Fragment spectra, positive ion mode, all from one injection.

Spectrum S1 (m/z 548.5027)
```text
475.4148 (100) [C31H55O3+ (C4H11N lost)]
419.3527 (76) [C27H47O3+]
548.5072 (71) [precursor]
149.0603 (41) [C9H9O2+]
167.0701 (22) [C9H11O3+]
107.0496 (20) [C7H7O+]
531.4771 (13) [C35H63O3+ (NH3 lost)]
163.1106 (8)
205.1208 (5)
```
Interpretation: The ion is C35H66NO3+. Confidence 1.00. Elutes at 492 s.

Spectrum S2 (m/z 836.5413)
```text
777.5912 (100)
651.5322 (95)
653.6002 (43)
184.0733 (31)
749.6229 (20)
653.5508 (11) [C43H73O4+]
695.4969 (8)
652.6053 (7) [C44H78NO2+]
776.5817 (7)
185.0750 (6)
```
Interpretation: Fragments are those of a phosphatidylserine. Mass fits PS 40:6, C46H78NO10P, as [M+H]+. Elutes at 477 s.

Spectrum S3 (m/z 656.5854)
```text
656.5795 (100) [precursor]
439.3780 (80) [C27H51O4+]
495.4396 (24) [C31H59O4+]
383.3152 (23) [C23H43O4+]
411.3470 (20) [C25H47O4+]
467.4107 (15) [C29H55O4+]
591.3682 (5)
183.1739 (4) [C12H23O+]
309.0464 (3)
```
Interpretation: triacylglycerol; TG 36:0; C39H74O6; [M+NH4]+. Elutes at 521 s.

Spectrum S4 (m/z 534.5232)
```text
534.5238 (100) [precursor]
516.5116 (29) [C35H66NO+ (H2O lost)]
264.2683 (13) [C18H34N+]
294.2790 (6) [C19H36NO+]
517.4108 (3)
282.2719 (3)
252.2669 (2)
88.1124 (2) [C5H14N+]
```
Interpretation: Lipid: Cer 18:1;O2/17:0 (C35H69NO3, [M+H-H2O]+). Double-bond positions are not determined. Elutes at 509 s.

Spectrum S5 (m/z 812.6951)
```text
794.6859 (100) [C48H92NO7+ (H2O lost)]
632.6341 (43) [C42H82NO2+]
812.6943 (32) [precursor]
264.2684 (22) [C18H34N+]
614.6187 (18)
753.5392 (16)
627.5337 (9)
629.5423 (9)
650.6442 (5) [C42H84NO3+]
184.0731 (5)
```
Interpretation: Ion C48H94NO8+, likely [M+H]+ of C48H93NO8; structure open. Confidence 0.99. Elutes at 500 s.

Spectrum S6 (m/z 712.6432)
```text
712.6411 (100) [precursor]
495.4406 (50) [C31H59O4+]
439.3763 (36) [C27H51O4+]
467.4081 (27) [C29H55O4+]
523.4695 (10) [C33H63O4+]
411.3458 (8) [C25H47O4+]
551.5004 (7) [C35H67O4+]
```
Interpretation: Level 3: TG 40:0 | C43H82O6 | [M+NH4]+. Elutes at 567 s.

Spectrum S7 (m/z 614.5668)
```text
579.5345 (100) [C37H71O4+ (H2O + NH3 lost)]
341.3057 (48) [C21H41O3+]
313.2746 (47) [C19H37O3+]
614.5710 (40) [precursor]
597.5450 (6) [C37H73O5+ (NH3 lost)]
327.2899 (5) [C20H39O3+]
```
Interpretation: Best ion formula, uncertain: C37H76NO5+. Elutes at 498 s.

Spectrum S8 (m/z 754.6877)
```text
754.6907 (100) [precursor]
509.4556 (50) [C32H61O4+]
495.4384 (29) [C31H59O4+]
481.4242 (24) [C30H57O4+]
537.4871 (17) [C34H65O4+]
523.4734 (9) [C33H63O4+]
551.5035 (3) [C35H67O4+]
```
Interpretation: Level 3: TG 43:0 | C46H88O6 | [M+NH4]+. Elutes at 593 s.

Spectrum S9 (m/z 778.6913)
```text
743.6174 (100)
473.3292 (25)
507.4395 (23) [C32H59O4+]
221.0474 (18)
521.4533 (15) [C33H61O4+]
535.4702 (14) [C34H63O4+]
761.6294 (14)
725.6059 (10)
461.2927 (6)
533.4565 (6) [C34H61O4+]
```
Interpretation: [M+NH4]+ of TG 45:2, C48H88O6 (rule-based lipid annotation). Elutes at 586 s.

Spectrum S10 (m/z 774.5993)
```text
633.5810 (100) [C41H77O4+]
184.0730 (25) [C5H15NO4P+]
```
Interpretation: The ion is C43H85NO8P+. Confidence 0.93. Elutes at 479 s.

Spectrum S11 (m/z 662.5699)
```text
341.3054 (100) [C21H41O3+]
662.5697 (83) [precursor]
645.5420 (36) [C41H73O5+ (NH3 lost)]
361.2731 (21) [C23H37O3+]
627.5314 (19) [C41H71O4+ (H2O + NH3 lost)]
287.2370 (17) [C20H31O+]
269.2265 (11) [C20H29+]
203.1794 (7) [C15H23+]
```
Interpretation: Fragments are those of a diacylglycerol. Mass fits DG 18:0_20:4, C41H72O5, as [M+NH4]+. Elutes at 478 s.

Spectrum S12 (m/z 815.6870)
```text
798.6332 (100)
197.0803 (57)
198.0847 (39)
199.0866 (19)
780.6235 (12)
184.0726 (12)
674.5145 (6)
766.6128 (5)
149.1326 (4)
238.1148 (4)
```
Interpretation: No confident match or formula. Elutes at 568 s.

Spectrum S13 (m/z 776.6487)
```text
776.6517 (100) [precursor]
184.0734 (18) [C5H15NO4P+]
385.2738 (4) [C25H37O3+]
661.6117 (2) [C43H81O4+]
392.2918 (2) [C20H43NO4P+]
635.5366 (1) [C36H76O6P+]
716.4611 (1)
```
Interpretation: Lipid: PC O-36:0 (C44H90NO7P, [M+H]+). Elutes at 518 s.

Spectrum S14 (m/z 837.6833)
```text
837.6805 (100) [precursor]
778.6073 (24) [C44H86NNaO6P+ (C3H9N lost)]
654.6115 (13)
652.5359 (10)
696.5070 (1)
```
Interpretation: Ion C47H95N2NaO6P+, likely [M+Na]+ of C47H95N2O6P; structure open. Confidence 0.91. Elutes at 512 s.

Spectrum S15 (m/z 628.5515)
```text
628.5491 (100) [precursor]
383.3170 (32) [C23H43O4+]
411.3469 (27) [C25H47O4+]
467.4058 (20)
355.2846 (19) [C21H39O4+]
523.4719 (18) [C33H63O4+]
439.3794 (13) [C27H51O4+]
593.5319 (3)
495.4256 (3)
342.3135 (3)
```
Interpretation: Lipid: TG 34:0 (C37H70O6, [M+NH4]+). Only the total of carbons and double bonds is known. Elutes at 499 s.

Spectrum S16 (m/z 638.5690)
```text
603.5326 (100) [C39H71O4+ (H2O + NH3 lost)]
638.5703 (77) [precursor]
339.2900 (34) [C21H39O3+]
341.3037 (23) [C21H41O3+]
365.3057 (19) [C23H41O3+]
337.2727 (19) [C21H37O3+]
313.2727 (17) [C19H37O3+]
```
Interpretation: DG 36:2, C39H72O5, [M+NH4]+; diacylglycerol by its class-specific fragments. Elutes at 483 s.

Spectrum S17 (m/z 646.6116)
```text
628.6014 (100) [C42H78NO2+ (H2O lost)]
262.2531 (38) [C18H32N+]
646.6124 (29) [precursor]
610.5912 (11) [C42H76NO+ (2 H2O lost)]
280.2632 (6) [C18H34NO+]
```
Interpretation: Ion C42H80NO3+, likely [M+H]+ of C42H79NO3; structure open. Likely class: Sphingolipids. Confidence 0.99. Elutes at 486 s.

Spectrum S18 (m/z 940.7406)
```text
940.7397 (100) [precursor]
595.4741 (27) [C39H63O4+]
695.5090 (4) [C43H69NO6+•]
810.6005 (3) [C53H80NO5+]
923.7187 (2)
923.6815 (2)
311.2371 (1) [C22H31O+]
```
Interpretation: triacylglycerol; TG 58:12; C61H94O6; [M+NH4]+. Elutes at 583 s.

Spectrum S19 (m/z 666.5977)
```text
631.5657 (100) [C41H75O4+ (H2O + NH3 lost)]
365.3036 (49) [C23H41O3+]
341.3054 (45) [C21H41O3+]
551.5029 (30) [C35H67O4+]
311.2943 (28) [C20H39O2+]
649.5627 (10)
649.5958 (4)
```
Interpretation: Ion C41H80NO5+, likely [M+NH4]+ of C41H76O5; structure open. Confidence 0.94. Elutes at 511 s.

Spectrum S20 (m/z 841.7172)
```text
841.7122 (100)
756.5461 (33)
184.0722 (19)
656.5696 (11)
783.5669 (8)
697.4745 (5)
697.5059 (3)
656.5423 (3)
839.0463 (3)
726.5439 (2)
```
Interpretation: sphingomyelin; SM 44:2;O2; C49H97N2O6P; [M+H]+. Only the total of carbons and double bonds is known. Elutes at 507 s.

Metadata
Organism: Mus musculus
Genotype: db/db
Health: diabetic
Enos background: +/+
Material: retina
Dataset: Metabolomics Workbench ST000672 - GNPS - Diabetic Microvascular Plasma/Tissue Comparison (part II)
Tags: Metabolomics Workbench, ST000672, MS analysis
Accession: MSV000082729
